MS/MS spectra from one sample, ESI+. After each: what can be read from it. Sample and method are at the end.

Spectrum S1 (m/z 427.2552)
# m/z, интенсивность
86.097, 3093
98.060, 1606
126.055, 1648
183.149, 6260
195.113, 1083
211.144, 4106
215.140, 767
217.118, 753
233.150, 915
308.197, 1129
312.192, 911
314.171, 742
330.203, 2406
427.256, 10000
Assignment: The ion is C20H35N4O6+. Likely class: Polypeptides. May be an in-source fragment. Confidence 1.00. RT = 1.5 min.
Annotated peaks: m/z 86.097 C5H12N+; m/z 98.060 C5H8NO+; m/z 126.055 C6H8NO2+; m/z 183.149 C10H19N2O+; m/z 195.113 C10H15N2O2+; m/z 211.144 C11H19N2O2+; m/z 215.140 C10H19N2O3+; m/z 217.118 C9H17N2O4+; m/z 233.150 C10H21N2O4+; m/z 308.197 C16H26N3O3+; m/z 312.192 C15H26N3O4+; m/z 314.171 C14H24N3O5+; m/z 330.203 C15H28N3O5+ (C5H7NO lost); m/z 427.256 C20H35N4O6+ (precursor)

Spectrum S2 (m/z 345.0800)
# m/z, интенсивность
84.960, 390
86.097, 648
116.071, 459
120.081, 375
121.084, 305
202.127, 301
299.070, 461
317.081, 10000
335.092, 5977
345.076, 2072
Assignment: Not annotated. RT = 1.5 min

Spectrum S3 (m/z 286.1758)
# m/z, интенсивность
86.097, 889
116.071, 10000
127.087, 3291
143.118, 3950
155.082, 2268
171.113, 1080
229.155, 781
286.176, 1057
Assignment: Likely formula C13H23N3O4 ([M+H]+, ion C13H24N3O4+). Likely class: Carboxylic acids and derivatives. Confidence 1.00. RT = 1.5 min.
Annotated peaks: m/z 86.097 C5H12N+; m/z 116.071 C5H10NO2+; m/z 127.087 C6H11N2O+; m/z 143.118 C7H15N2O+; m/z 155.082 C7H11N2O2+; m/z 171.113 C8H15N2O2+; m/z 229.155 C11H21N2O3+ (C2H3NO lost); m/z 286.176 C13H24N3O4+ (precursor)
Chance of each structure for C13H23N3O4 [M+H]+: Gly-Leu-Pro, CC(C)CC(NC(=O)CN)C(=O)N1CCCC1C(=O)O, p=0.15; Gly-Ile-Pro, CCC(C)C(NC(=O)CN)C(=O)N1CCCC1C(=O)O, p=0.05; none of these, p=0.80

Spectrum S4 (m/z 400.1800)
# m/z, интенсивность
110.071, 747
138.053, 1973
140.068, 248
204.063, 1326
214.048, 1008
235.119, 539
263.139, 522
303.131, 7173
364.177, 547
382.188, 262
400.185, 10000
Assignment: No confident match or formula. RT = 1.5 min

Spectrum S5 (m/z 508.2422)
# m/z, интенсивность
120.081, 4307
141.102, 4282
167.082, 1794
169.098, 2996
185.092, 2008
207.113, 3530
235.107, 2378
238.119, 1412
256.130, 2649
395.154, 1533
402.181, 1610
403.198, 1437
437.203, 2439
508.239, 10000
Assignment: Likely formula C23H33N5O8 ([M+H]+, ion C23H34N5O8+). Confidence 0.97. RT = 1.5 min.
Annotated peaks: m/z 120.081 C8H10N+; m/z 141.102 C7H13N2O+; m/z 167.082 C8H11N2O2+; m/z 169.098 C8H13N2O2+; m/z 185.092 C8H13N2O3+; m/z 207.113 C11H15N2O2+; m/z 235.107 C12H15N2O3+; m/z 238.119 C11H16N3O3+; m/z 403.198 C20H27N4O5+; m/z 437.203 C20H29N4O7+ (C3H5NO lost); m/z 508.239 C23H34N5O8+ (precursor)
Chance of each structure for C23H33N5O8 [M+H]+: CC(N)C(=O)N1CCCC1C(=O)NC(CO)C(=O)NC(Cc1ccccc1)C(=O)NC(CO)C(=O)O (in silico), p=0.20; none of these, p=0.80

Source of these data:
Organisms in the study include: Pseudomonas, Bacillus
Acquired on: Q Exactive
Study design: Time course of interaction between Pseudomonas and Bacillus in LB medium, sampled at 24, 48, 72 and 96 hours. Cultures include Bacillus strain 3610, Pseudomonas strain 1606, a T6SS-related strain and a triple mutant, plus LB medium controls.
Time: 96 hours
Medium: LB
Title: Pseud Bac timecourse
MassIVE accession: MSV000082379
